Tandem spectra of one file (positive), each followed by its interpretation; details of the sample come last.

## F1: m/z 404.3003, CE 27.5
- 50-100%: 109.1011 [C8H13+],67.0542 [C5H7+]
- 10-50%: 351.2520 [C21H35O4+ loss of 2 H2O + NH3],229.1424 [C12H21O4+],227.1275,173.1171 [C9H17O3+],130.0860,125.0960 [C8H13O+],107.0856 [C8H11+],105.0698 [C8H9+],97.1010 [C7H13+],95.0854 [C7H11+],93.0697 [C7H9+],91.0542 [C7H7+],83.0854 [C6H11+],81.0696 [C6H9+],79.0543 [C6H7+],69.0698 [C5H9+],57.0336 [C3H5O+],55.0545 [C4H7+]
- 0-10%: 277.2159 [C18H29O2+],255.1607,161.1317 [C12H17+],121.1008 [C9H13+],119.0853 [C9H11+],104.9923,83.0489 [C5H7O+],71.0855 [C5H11+]
Call: C21H42NO6+; most likely C21H38O6 as [M+NH4]+. No structure assigned. Estimated probability 0.94.

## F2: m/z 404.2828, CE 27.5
- 50-100%: 340.2841 [C20H38NO3+ loss of CH4OS],166.0531 [C5H12NO3S+],74.0236 [C2H4NO2+],56.0498 [C3H6N+]
- 10-50%: 294.2788 [C19H36NO+],264.2683 [C18H34N+],149.0266 [C5H9O3S+],102.0548 [C4H8NO2+],75.0262,57.0701 [C4H9+]
- 0-10%: 404.2836 [precursor],386.2709,341.2868,109.1009,97.1009,95.0856 [C7H11+],85.1012 [C6H13+],84.0443,83.0853,81.0697,74.0601 [C3H8NO+],71.0855 [C5H11+],69.0698,67.0543 [C5H7+],65.0055,61.0107,57.0337,55.0544
Call: C21H42NO4S+; most likely C21H41NO4S as [M+H]+. No structure assigned. Estimated probability 0.99.
Structure candidates for C21H41NO4S [M+H]+, most likely first: 2-(hexadecanoylamino)-4-methylsulfinylbutanoic acid, CCCCCCCCCCCCCCCC(=O)NC(CCS(C)=O)C(=O)O (in silico), p=0.16 | other, p=0.84

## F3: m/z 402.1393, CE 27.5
- 50-100%: 124.0391 [C6H6NO2+],106.0286 [C6H4NO+]
- 10-50%: 268.0810 [C12H14NO6+],250.0705 [C12H12NO5+],85.0282 [C4H5O2+],81.0334 [C5H5O+],78.0337 [C5H4N+],69.0335 [C4H5O+]
- 0-10%: 402.1380 [precursor],232.0601,147.0440,133.0281,127.0387 [C6H7O3+],109.0283 [C6H5O2+],103.0388,99.0441,97.0282 [C5H5O2+],96.0441 [C5H6NO+],89.0595,86.0962,84.0444,80.0492,73.0283,72.0807 [C4H10N+],71.0490,70.0650,57.0337,53.0388
Call: Tentative composition C17H24NO10+. Estimated probability 0.81.

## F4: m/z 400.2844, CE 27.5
- 50-100%: 177.1271 [C12H17O+]
- 10-50%: 219.1376 [C14H19O2+],163.0751 [C10H11O2+],137.0958 [C9H13O+],132.1017,121.0646 [C8H9O+],119.0853 [C9H11+],88.0755,70.0651
- 0-10%: 356.3506,271.1325 [C17H19O3+],203.1062,161.0954 [C11H13O+],150.1124 [C6H16NO3+],149.1326,149.0963,135.0799 [C9H11O+],133.1012 [C10H13+],109.1008,106.0863,105.0699,97.1009,95.0853,83.0853,71.0853,69.0700 [C5H9+],57.0700 [C4H9+],55.0546 [C4H7+]
Call: C25H38NO3+; most likely C25H34O3 as [M+NH4]+. No structure assigned. Estimated probability 0.99.
Structure candidates for C25H34O3 [M+NH4]+, most likely first: CC(=O)Oc1c(Cc2cc(C)cc(C(C)(C)C)c2O)cc(C)cc1C(C)(C)C, p=0.28 | other, p=0.72

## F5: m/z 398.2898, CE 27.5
- 50-100%: 86.0599 [C4H8NO+]
- 10-50%: 398.2865 [precursor],104.0704 [C4H10NO2+],87.0440 [C4H7O2+],69.0335 [C4H5O+]
- 0-10%: 295.2268 [C18H31O3+],277.2164 [C18H29O2+],151.1118,137.0958,121.1010,119.0853,109.1010,107.0854,105.0695,102.0911,95.0854 [C7H11+],95.0489,93.0698 [C7H9+],91.0540,81.0698 [C6H9+],81.0334,79.0540 [C6H7+],69.0699 [C5H9+],68.0494,67.0543 [C5H7+],56.9650,55.0545,55.0181
Call: Composition C22H40NO5+; not identified further. Estimated probability 0.99.

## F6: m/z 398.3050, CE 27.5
- 50-100%: 91.0541 [C7H7+]
- 10-50%: 398.3040 [precursor],108.0807 [C7H10N+]
- 0-10%: 291.2308,165.1276,118.0857,109.0651,95.0854,93.0699,92.0573,81.0697,72.0807 [C4H10N+],71.0854,69.0698,67.0544,55.0544
Call: Composition C26H40NO2+; not identified further. Likely class: Fatty Acyls. Estimated probability 0.99.

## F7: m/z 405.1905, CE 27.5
- 50-100%: 167.0699 [C9H11O3+]
- 10-50%: 251.1273 [C14H19O4+],233.1167 [C14H17O3+],201.0908 [C13H13O2+],181.0854 [C10H13O3+],181.0495 [C9H9O4+],173.0957 [C12H13O+],158.0723 [C11H10O+•],145.1010 [C11H13+],123.0437 [C7H7O2+],107.0489 [C7H7O+],95.0489 [C6H7O+]
- 0-10%: 219.1001,195.1018 [C11H15O3+],183.0650 [C9H11O4+],163.0750 [C10H11O2+],155.0699 [C8H11O3+],143.0857 [C11H11+],140.0464,137.0593 [C8H9O2+],135.0805 [C9H11O+],130.0774,121.0643 [C8H9O+],105.0695 [C8H9+],103.0542 [C8H7+],93.0695,91.0540 [C7H7+ benzyl/tropylium],79.0540
Call: C22H28O7, seen as [M+H]+. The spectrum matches Fragransin B2, COc1cc(C2OC(c3cc(OC)c(O)c(OC)c3)C(C)C2C)cc(OC)c1O (MSI level 2).

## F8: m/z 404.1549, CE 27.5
- 50-100%: 91.0541 [C7H7+]
- 10-50%: 193.0856 [C11H13O3+]
- 0-10%: 211.0962 [C11H15O4+],141.0180 [C6H5O4+],137.0596 [C8H9O2+],131.0334,113.0230,95.0125,85.0283 [C4H5O2+],75.0440,73.0284,57.0337
Call: C17H26NO10+; most likely C17H22O10 as [M+NH4]+. No structure assigned. Estimated probability 0.96.
Structure candidates for C17H22O10 [M+NH4]+, most likely first: O=C(Cc1ccccc1)OCC(CO)OC1OC(C(=O)O)C(O)C(O)C1O (in silico), p=0.07 | O=C(Cc1ccccc1)OCC(O)COC1OC(C(=O)O)C(O)C(O)C1O (in silico), p=0.04 | other, p=0.89

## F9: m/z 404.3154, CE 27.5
- 50-100%: 120.0805 [C8H10N+]
- 10-50%: 166.0860 [C9H12NO2+]
- 0-10%: 149.0595 [C9H9O2+],131.0490 [C9H7O+],121.0838,103.0540 [C8H7+],71.0854 [C5H11+],57.0702 [C4H9+]
Call: Neutral formula C25H41NO3 ([M+H]+); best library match Phe-C16:0, SMILES C(Cc1ccccc1)(NC(=O)CCCCCCCCCCCCCCC)C(=O)O. The isomer FA 16:0 amide of phenylalanine fits about as well. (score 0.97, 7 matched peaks).

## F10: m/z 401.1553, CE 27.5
- 50-100%: 222.0758 [C11H12NO4+],176.0703 [C10H10NO2+],130.0650 [C9H8N+]
- 10-50%: 158.0598 [C10H8NO+],148.0755 [C9H10NO+],132.0442 [C8H6NO+]
- 0-10%: 223.0796,204.0656,177.0745,146.0594,144.0811,131.0682,120.0807 [C8H10N+],97.0284,85.0284,84.0443,70.0651
Call: C17H25N2O9+; most likely C17H21NO9 as [M+NH4]+. No structure assigned. Estimated probability 0.92.

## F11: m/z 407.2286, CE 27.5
- 50-100%: 86.0962 [C5H12N+]
- 10-50%: 120.0805 [C8H10N+],101.0707 [C4H9N2O+]
- 0-10%: 279.1696 [C15H23N2O3+],242.1492 [C11H20N3O3+],197.1274,166.0859,129.0654,87.0996
Call: C20H31N4O5+; most likely C20H30N4O5 as [M+H]+. No structure assigned. Estimated probability 0.99.
Structure candidates for C20H30N4O5 [M+H]+, most likely first: CC(C)CC(NC(=O)C(C)NC(=O)CN)C(=O)NC(Cc1ccccc1)C(=O)O (in silico), p=0.20 | other, p=0.80

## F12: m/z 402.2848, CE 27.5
- 50-100%: 145.1008 [C11H13+],107.0855 [C8H11+],105.0698 [C8H9+],93.0698 [C7H9+],91.0540 [C7H7+],79.0540 [C6H7+],67.0543 [C5H7+]
- 10-50%: 349.2363 [C21H33O4+ loss of 2 H2O + NH3],275.2004 [C18H27O2+],257.1895 [C18H25O+],203.1438,185.1319 [C14H17+],159.1168 [C12H15+],157.1013 [C12H13+],149.0965 [C10H13O+],147.1167 [C11H15+],143.0853 [C11H11+],133.1011 [C10H13+],131.0855 [C10H11+],129.0695 [C10H9+],121.1006 [C9H13+],119.0854 [C9H11+],117.0697 [C9H9+],95.0852 [C7H11+],81.0697 [C6H9+],69.0697 [C5H9+],57.0337 [C3H5O+],55.0544 [C4H7+]
Call: C21H40NO6+; most likely C21H36O6 as [M+NH4]+. No structure assigned. Estimated probability 0.94.

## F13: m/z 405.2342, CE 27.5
- 50-100%: 187.1438 [C9H19N2O2+],86.0963 [C5H12N+],74.0599 [C3H8NO+]
- 10-50%: 215.1386 [C10H19N2O3+],191.1020 [C7H15N2O4+],142.1223 [C8H16NO+],101.0707 [C4H9N2O+],84.0442 [C4H6NO+],56.0497 [C3H6N+]
- 0-10%: 384.9049,362.2325,316.1874,278.8796,173.0923 [C7H13N2O3+],143.1174 [C7H15N2O+],126.1274 [C8H16N+],124.0387,90.0550 [C3H8NO2+],85.0283,73.0396 [C2H5N2O+],70.0650 [C4H8N+],69.0698 [C5H9+],58.0653 [C3H8N+]
Call: C17H33N4O7+; most likely C17H32N4O7 as [M+H]+. No structure assigned. Estimated probability 0.97.

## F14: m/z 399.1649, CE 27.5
- 50-100%: 147.0438 [C9H7O2+]
- 10-50%: 119.0489 [C8H7O+],91.0541 [C7H7+]
- 0-10%: 309.0957,177.0544,165.0542,148.0472,86.0963,85.0282,84.0806,81.0332,70.0649,69.0336,56.9650
Call: C19H27O9+; most likely C19H26O9 as [M+H]+. No structure assigned. Estimated probability 0.99.

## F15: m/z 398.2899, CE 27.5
- 50-100%: 398.2888 [precursor]
- 10-50%: 380.2784 [C22H38NO4+ loss of H2O],109.1008 [C8H13+],107.0855 [C8H11+],97.1010 [C7H13+],95.0855 [C7H11+],91.0541 [C7H7+],87.0440 [C4H7O2+],86.0598 [C4H8NO+],81.0698 [C6H9+],79.0541 [C6H7+],69.0698 [C5H9+],67.0544 [C5H7+],55.0546 [C4H7+]
- 0-10%: 295.2285 [C21H29N+•],277.2157 [C18H29O2+],151.1111 [C10H15O+],148.0753 [C9H10NO+],136.0755 [C8H10NO+],125.0962 [C8H13O+],116.9856,105.0699 [C8H9+],104.0703 [C4H10NO2+],95.0491 [C6H7O+],93.0697 [C7H9+],83.0856 [C6H11+],81.0333 [C5H5O+],69.0335 [C4H5O+]
Call: Composition C22H40NO5+; not identified further. Estimated probability 0.99.

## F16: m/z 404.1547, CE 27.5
- 50-100%: 207.0650 [C11H11O4+],175.0387 [C10H7O3+]
- 10-50%: 225.0753 [C11H13O5+],192.0413 [C10H8O4+•],162.0546 [C9H8NO2+],147.0440 [C9H7O2+],119.0489 [C8H7O+],91.0541 [C7H7+],85.0283 [C4H5O2+]
- 0-10%: 282.0277,184.0734,179.0697,164.0466,127.0385,109.0283,104.1067,98.9750,97.0282 [C5H5O2+],86.0963,84.0805,84.0446,81.0333 [C5H5O+],72.0807,70.0651,69.0335 [C4H5O+],61.0284,57.0338,55.0181
Call: Composition C17H26NO10+; not identified further. Estimated probability 1.00.

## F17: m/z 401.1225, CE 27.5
- 50-100%: 163.0385 [C9H7O3+],147.0438 [C9H7O2+]
- 10-50%: 145.0282 [C9H5O2+],135.0437 [C8H7O2+],119.0489 [C8H7O+],117.0331 [C8H5O+],91.0539 [C7H7+]
- 0-10%: 383.1484,383.1063,330.1049,315.0841,291.1009,277.2790,275.0710,269.0802,249.0934,247.0741,237.0746 [C12H13O5+],221.0805,219.0794,217.0859,198.0424,177.0549,167.0693 [C9H11O3+],109.0649,107.0488 [C7H7O+],89.0383 [C7H5+],79.0539
Call: C21H21O8+; most likely C21H20O8 as [M+H]+. No structure assigned. Estimated probability 0.97.

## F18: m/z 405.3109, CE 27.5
- 50-100%: 115.0864 [C5H11N2O+],70.0651 [C4H8N+]
- 10-50%: 405.3089 [precursor]
- 0-10%: 387.2985,382.8369,341.0058,193.0551,184.0730,175.0645,165.1282,154.1174,125.0001,120.9454,97.0760 [C5H9N2+],93.0697,92.1025,87.0914,81.0700,60.0642,55.0545
Call: C24H41N2O3+; most likely C24H40N2O3 as [M+H]+. No structure assigned. Estimated probability 0.89.

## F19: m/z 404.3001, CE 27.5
- 50-100%: 269.1741,93.0697 [C7H9+],81.0697 [C6H9+],79.0540 [C6H7+],67.0543 [C5H7+],55.0545 [C4H7+]
- 10-50%: 351.2518 [C21H35O4+ loss of 2 H2O + NH3],277.2160 [C18H29O2+],173.1173 [C9H17O3+],159.1167 [C12H15+],149.1324 [C11H17+],133.1007 [C10H13+],131.0855 [C10H11+],125.0960 [C8H13O+],121.1013 [C9H13+],109.1011 [C8H13+],107.0855 [C8H11+],105.0699 [C8H9+],99.0802 [C6H11O+],97.1011 [C7H13+],95.0854 [C7H11+],95.0490 [C6H7O+],91.0540 [C7H7+],83.0855 [C6H11+],83.0491 [C5H7O+],71.0855 [C5H11+],69.0699 [C5H9+],57.0337 [C3H5O+]
Call: C21H42NO6+; most likely C21H38O6 as [M+NH4]+. No structure assigned. Estimated probability 0.97.

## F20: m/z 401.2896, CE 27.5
- 50-100%: 239.2365 [C16H31O+],97.0282 [C5H5O2+],71.0855 [C5H11+],57.0701 [C4H9+]
- 10-50%: 127.0389 [C6H7O3+],109.1012 [C8H13+],99.0439 [C5H7O2+],95.0854 [C7H11+],85.1011 [C6H13+],83.0854 [C6H11+],81.0698 [C6H9+],69.0699 [C5H9+],67.0543 [C5H7+],55.0545 [C4H7+]
- 0-10%: 335.2585,267.0331,145.0494,137.1323,123.1164 [C9H15+],111.1171,109.0281 [C6H5O2+],99.1168,97.1009 [C7H13+],85.0282,81.0334 [C5H5O+],71.0491,69.0336 [C4H5O+],55.0181 [C3H3O+]
Call: Composition C22H41O6+; not identified further. Estimated probability 1.00.

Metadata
Species named by the depositors: Zea mays
Mass spectrometer: Q Exactive
Project: Reference metabolome of Zea mays, several tissues, redundant spectra removed
